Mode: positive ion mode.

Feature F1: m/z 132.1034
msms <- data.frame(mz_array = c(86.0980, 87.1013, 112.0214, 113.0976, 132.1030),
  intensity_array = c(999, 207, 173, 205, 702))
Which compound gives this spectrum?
C6H14NO2+; most likely C6H13NO2 as [M+H]+. No structure assigned. Likely class: Carboxylic acids and derivatives. Elutes at 129 s.
Annotated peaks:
  132.1030: C6H14NO2+ precursor
  86.0980: C5H12N+ loss of CH2O2
Candidates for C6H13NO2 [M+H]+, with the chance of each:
  Leucine, CC(C)CC(N)C(=O)O: 30%
  Isoleucine, CCC(C)C(N)C(=O)O: 4%
  none of these: 66%

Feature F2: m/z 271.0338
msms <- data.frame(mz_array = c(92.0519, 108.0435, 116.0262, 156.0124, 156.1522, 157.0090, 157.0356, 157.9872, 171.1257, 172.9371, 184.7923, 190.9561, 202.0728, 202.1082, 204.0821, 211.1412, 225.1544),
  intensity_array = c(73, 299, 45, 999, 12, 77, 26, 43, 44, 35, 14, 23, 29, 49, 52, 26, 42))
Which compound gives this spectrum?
[M+H]+, C9H10N4O2S2, Cc1nnc(NS(=O)(=O)c2ccc(N)cc2)s1, sulfamethizole [level 2]. Elutes at 137 s.
Annotated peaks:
  156.0124: C6H6NO2S+ (piece *S(=O)(=O)c1ccc(N)cc1)

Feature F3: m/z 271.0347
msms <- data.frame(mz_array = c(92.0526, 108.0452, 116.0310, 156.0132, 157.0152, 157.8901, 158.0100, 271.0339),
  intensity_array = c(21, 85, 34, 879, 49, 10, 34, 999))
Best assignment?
Best structure, with high confidence: sulfamethizole, Cc1nnc(NS(=O)(=O)c2ccc(N)cc2)s1 (C9H10N4O2S2, [M+H]+). Elutes at 139 s.
Annotated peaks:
  271.0339: C9H11N4O2S2+ precursor
  156.0132: C6H6NO2S+ (piece *S(=O)(=O)c1ccc(N)cc1)
  108.0452: C6H6NO+
Candidates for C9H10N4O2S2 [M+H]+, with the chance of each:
  sulfamethizole, Cc1nnc(NS(=O)(=O)c2ccc(N)cc2)s1: 94%
  none of these: 6%

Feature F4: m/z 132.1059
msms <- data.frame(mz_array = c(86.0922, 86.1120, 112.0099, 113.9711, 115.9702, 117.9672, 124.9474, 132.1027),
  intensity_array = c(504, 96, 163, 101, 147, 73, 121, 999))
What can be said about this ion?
Unassigned. Elutes at 174 s.

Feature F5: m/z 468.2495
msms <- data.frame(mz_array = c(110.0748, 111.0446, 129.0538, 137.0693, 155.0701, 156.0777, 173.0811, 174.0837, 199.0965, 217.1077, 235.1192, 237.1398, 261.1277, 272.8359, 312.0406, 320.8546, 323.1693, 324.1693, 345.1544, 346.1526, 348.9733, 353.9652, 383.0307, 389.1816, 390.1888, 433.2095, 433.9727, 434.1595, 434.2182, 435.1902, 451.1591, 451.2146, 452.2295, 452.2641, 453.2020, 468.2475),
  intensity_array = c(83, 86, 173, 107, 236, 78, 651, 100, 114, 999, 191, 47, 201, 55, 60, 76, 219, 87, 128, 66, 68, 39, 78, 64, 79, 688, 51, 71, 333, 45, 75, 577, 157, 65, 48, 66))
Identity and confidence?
C20H38NO11+; most likely C20H34O11 as [M+NH4]+. No structure assigned. Likely class: Carboxylic acids and derivatives. Elutes at 207 s.
Annotated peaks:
  468.2475: C20H38NO11+ precursor
  451.2146: C20H35O11+ loss of NH3
  433.2095: C20H33O10+ loss of H2O + NH3
  389.1816: C18H29O9+ loss of C2H9NO2
  324.1693: C13H26NO8+
  323.1693: C14H27O8+
  235.1192: C10H19O6+
  217.1077: C10H17O5+
  199.0965: C10H15O4+
  173.0811: C8H13O4+
  155.0701: C8H11O3+
  129.0538: C6H9O3+
  111.0446: C6H7O2+
Candidates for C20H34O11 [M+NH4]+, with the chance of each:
  O=C(O)CCCCC(=O)OCCOCCOCCOCCOC(=O)CCCCC(=O)O: 7%
  O=C(CCCCC(=O)OCCOCCOC(=O)CCCCC(=O)OCCO)OCCO (in silico): 5%
  none of these: 88%

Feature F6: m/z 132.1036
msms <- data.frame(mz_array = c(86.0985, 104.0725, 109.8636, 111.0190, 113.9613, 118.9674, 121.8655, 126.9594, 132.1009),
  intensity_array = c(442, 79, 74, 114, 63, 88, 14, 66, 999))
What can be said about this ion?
C6H14NO2+; most likely C6H13NO2 as [M+H]+. No structure assigned. Likely class: Carboxylic acids and derivatives. Elutes at 208 s.
Annotated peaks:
  132.1009: C6H14NO2+ precursor
  104.0725: C4H10NO2+ loss of C2H4
  86.0985: C5H12N+ loss of CH2O2
Candidates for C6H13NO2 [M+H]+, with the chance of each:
  Leucine, CC(C)CC(N)C(=O)O: 26%
  Isoleucine, CCC(C)C(N)C(=O)O: 6%
  none of these: 68%

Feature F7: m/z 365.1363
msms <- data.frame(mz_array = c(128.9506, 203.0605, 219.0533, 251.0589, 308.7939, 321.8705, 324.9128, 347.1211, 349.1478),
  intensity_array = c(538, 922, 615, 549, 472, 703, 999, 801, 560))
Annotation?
Unassigned. Elutes at 258 s.

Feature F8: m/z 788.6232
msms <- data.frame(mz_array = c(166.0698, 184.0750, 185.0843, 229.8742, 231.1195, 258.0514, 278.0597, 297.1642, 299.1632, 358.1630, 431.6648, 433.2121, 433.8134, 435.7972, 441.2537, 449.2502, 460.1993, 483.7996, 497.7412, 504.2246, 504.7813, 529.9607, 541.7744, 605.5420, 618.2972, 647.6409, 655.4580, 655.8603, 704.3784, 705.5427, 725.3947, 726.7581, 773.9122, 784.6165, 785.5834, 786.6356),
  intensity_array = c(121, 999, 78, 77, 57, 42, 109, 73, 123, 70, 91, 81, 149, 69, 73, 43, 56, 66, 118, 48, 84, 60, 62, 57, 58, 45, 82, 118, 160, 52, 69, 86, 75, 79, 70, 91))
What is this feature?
Fragments are those of a phosphatidylcholine. Mass fits PC 36:1, C44H86NO8P, as [M+H]+. Elutes at 335 s.
Annotated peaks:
  705.5427: C39H78O8P+ loss of C5H9N
  647.6409: C43H83O3+
  231.1195: C18H15+

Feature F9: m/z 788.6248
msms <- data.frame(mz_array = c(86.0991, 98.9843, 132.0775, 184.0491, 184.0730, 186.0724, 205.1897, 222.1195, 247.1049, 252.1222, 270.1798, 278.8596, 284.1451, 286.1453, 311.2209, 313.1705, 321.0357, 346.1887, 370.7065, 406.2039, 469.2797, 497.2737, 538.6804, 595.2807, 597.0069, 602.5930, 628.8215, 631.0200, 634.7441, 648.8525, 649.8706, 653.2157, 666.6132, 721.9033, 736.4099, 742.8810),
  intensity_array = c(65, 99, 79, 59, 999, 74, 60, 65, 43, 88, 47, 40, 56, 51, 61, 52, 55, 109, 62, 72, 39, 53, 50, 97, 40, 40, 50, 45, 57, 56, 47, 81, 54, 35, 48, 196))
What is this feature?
PC 36:1, C44H86NO8P, [M+H]+; phosphatidylcholine by its class-specific fragments. Elutes at 341 s.
Annotated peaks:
  311.2209: C18H31O4+
  252.1222: C13H18NO4+
  184.0730: C5H15NO4P+
  98.9843: H4O4P+

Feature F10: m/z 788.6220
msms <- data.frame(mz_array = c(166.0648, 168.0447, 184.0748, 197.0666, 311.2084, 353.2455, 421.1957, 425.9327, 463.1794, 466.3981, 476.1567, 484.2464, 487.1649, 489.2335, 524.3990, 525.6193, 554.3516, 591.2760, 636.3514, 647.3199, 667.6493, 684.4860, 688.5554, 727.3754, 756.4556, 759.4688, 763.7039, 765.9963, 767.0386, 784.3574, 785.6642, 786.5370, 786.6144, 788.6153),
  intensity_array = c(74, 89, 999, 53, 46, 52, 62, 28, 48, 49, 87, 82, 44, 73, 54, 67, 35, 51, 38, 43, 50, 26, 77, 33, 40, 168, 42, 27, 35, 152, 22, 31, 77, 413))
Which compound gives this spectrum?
PC 36:1, C44H86NO8P, [M+H]+; phosphatidylcholine by its class-specific fragments. Elutes at 342 s.

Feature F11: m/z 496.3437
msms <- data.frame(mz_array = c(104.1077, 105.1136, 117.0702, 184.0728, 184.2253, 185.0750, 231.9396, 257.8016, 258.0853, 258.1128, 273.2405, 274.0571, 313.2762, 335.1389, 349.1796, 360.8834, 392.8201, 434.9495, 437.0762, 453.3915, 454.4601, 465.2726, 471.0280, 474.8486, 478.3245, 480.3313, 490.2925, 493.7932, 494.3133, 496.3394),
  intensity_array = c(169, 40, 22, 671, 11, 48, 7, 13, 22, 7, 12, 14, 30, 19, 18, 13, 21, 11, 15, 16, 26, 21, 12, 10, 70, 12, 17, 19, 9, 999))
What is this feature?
[M+H]+ of LPC 16:0, C24H50NO7P (rule-based lipid annotation). Elutes at 363 s.
Annotated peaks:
  496.3394: C24H51NO7P+ precursor
  313.2762: C19H37O3+
  184.0728: C5H15NO4P+
  104.1077: C5H14NO+

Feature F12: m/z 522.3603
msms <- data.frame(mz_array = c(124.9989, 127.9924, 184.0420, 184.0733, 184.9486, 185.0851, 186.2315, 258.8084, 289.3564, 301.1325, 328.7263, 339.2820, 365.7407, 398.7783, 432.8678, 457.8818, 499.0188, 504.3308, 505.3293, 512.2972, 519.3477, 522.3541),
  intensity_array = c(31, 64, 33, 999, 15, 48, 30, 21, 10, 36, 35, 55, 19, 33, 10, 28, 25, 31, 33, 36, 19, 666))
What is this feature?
The ion is C26H53NO7P+. Likely class: Glycerophospholipids. Elutes at 363 s.
Annotated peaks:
  522.3541: C26H53NO7P+ precursor
  184.0733: C5H15NO4P+

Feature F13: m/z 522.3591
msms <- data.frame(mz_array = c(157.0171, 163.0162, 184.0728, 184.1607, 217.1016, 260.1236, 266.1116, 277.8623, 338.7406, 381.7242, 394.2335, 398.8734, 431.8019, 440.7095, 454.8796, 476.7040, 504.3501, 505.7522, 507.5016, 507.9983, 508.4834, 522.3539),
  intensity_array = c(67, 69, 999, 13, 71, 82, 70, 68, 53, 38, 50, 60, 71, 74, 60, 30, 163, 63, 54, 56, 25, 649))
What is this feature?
The ion is C26H53NO7P+. Likely class: Glycerophospholipids. Elutes at 364 s.
Annotated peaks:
  522.3539: C26H53NO7P+ precursor
  504.3501: C26H51NO6P+ loss of H2O
  394.2335: C18H37NO6P+
  184.0728: C5H15NO4P+
  163.0162: C5H8O4P+

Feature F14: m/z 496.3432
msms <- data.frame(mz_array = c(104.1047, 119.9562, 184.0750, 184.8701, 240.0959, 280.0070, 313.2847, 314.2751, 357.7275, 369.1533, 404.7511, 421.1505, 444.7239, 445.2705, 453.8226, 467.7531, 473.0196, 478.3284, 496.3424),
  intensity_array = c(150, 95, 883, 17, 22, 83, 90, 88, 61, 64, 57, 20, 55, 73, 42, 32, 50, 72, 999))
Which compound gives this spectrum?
The ion is C24H51NO7P+. Likely class: Glycerophospholipids. Elutes at 364 s.
Annotated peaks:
  496.3424: C24H51NO7P+ precursor
  478.3284: C24H49NO6P+ loss of H2O

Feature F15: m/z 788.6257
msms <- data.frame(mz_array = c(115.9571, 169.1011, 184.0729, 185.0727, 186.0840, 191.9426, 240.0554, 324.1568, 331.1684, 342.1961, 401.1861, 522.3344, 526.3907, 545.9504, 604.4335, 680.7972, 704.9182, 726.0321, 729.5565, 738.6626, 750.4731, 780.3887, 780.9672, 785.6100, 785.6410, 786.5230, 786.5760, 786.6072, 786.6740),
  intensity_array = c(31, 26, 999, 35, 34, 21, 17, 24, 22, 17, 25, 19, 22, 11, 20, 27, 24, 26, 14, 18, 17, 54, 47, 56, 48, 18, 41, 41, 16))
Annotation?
Fragments are those of a phosphatidylcholine. Mass fits PC 36:1, C44H86NO8P, as [M+H]+. Elutes at 376 s.
Annotated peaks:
  184.0729: C5H15NO4P+

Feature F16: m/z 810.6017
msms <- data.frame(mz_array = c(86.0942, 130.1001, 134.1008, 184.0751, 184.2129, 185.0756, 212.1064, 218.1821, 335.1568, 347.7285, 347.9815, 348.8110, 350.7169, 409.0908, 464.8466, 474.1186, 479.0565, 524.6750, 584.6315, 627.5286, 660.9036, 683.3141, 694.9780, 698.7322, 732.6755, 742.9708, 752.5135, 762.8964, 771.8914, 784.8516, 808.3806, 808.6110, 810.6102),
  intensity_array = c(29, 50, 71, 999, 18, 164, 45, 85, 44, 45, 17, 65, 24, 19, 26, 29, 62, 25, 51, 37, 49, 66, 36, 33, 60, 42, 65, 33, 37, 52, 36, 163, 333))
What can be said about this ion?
Lipid: PC 38:4 (C46H84NO8P, [M+H]+). Elutes at 379 s.

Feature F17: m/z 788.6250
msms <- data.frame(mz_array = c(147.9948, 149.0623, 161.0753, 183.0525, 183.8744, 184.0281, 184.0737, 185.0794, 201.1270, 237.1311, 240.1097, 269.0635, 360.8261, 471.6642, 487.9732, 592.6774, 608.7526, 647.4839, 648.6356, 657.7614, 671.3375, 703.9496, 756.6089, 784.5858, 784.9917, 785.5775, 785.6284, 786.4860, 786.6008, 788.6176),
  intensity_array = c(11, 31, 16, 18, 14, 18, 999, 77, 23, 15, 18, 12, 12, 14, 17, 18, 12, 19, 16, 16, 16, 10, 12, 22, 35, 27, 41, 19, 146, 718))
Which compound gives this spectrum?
PC 36:1, C44H86NO8P, [M+H]+; phosphatidylcholine by its class-specific fragments. Only the total of carbons and double bonds is known. Elutes at 390 s.
Annotated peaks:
  788.6176: C44H87NO8P+ precursor
  184.0737: C5H15NO4P+

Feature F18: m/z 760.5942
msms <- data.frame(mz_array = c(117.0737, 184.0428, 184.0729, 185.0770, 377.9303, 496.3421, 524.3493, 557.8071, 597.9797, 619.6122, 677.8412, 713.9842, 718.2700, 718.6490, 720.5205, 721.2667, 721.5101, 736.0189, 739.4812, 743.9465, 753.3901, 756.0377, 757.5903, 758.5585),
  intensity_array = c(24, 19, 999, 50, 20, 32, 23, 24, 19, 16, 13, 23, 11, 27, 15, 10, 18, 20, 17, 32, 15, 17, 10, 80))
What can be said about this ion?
PC 34:1, C42H82NO8P, [M+H]+; phosphatidylcholine by its class-specific fragments. Only the total of carbons and double bonds is known. Elutes at 396 s.
Annotated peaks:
  184.0729: C5H15NO4P+

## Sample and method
Sample origin: Homo sapiens
Acquired on: maXis
Study design: Cultures of human cells and their media were analysed by LC-MS on a maXis instrument.
Preparation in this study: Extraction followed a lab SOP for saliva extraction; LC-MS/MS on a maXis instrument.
This injection: method: maXis; material: cell culture
Study: Human cell cultures
Tags: cell cultures, media
MassIVE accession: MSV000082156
